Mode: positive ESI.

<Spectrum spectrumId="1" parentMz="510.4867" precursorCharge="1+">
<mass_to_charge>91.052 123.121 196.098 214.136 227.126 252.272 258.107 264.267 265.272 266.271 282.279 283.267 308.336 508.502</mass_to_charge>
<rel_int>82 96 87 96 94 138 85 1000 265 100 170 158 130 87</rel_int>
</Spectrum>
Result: Fragment formulas: 282.279 C18H36NO+, 264.267 C18H34N+. Fragments are those of a ceramide. Mass fits Cer 18:1;O2/14:0, C32H63NO3, as [M+H]+. Double-bond positions are not determined. Observed at 682 s.

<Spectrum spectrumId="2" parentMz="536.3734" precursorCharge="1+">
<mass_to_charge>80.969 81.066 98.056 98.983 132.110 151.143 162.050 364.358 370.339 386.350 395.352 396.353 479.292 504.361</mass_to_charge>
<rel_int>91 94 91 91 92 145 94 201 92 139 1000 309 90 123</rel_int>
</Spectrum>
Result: Assigned ions: 395.352 C25H47O3+, 364.358 C24H46NO+, 98.983 H4O4P+. [M+H]+ of LPE 22:1, C27H54NO7P (rule-based lipid annotation). The chain is known only by its carbons and double bonds. Observed at 489 s.

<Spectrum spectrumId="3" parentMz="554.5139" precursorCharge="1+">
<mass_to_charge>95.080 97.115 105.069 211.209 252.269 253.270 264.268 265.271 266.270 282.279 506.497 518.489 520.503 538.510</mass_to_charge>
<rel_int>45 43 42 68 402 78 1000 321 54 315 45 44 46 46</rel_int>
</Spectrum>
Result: Ion C34H68NO4+, likely [M+H]+ of C34H67NO4; structure open. Observed at 710 s.

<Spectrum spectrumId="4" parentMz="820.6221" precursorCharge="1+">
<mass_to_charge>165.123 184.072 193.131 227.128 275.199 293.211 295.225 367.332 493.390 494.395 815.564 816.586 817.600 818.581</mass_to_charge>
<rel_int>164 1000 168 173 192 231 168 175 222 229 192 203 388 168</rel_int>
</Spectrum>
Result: Lipid: PC O-40:6 (C48H86NO7P, [M+H]+). Sum composition; the individual chains are not resolved. Observed at 719 s.

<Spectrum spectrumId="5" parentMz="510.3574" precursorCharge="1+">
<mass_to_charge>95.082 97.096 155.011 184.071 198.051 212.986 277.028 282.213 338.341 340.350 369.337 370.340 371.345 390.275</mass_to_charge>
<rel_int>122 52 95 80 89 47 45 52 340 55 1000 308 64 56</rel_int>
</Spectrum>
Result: Composition C25H53NO7P+; not identified further. Class: Glycerophospholipids. Observed at 486 s.

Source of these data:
Study organism: Homo sapiens
Instrument: maXis
Preparation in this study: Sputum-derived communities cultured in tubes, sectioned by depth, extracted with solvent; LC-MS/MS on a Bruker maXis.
Material: sputum culture section
Treatment: tobramycin
Title: 3D WinCF Tubes
Tags: cystic fibrosis
MassIVE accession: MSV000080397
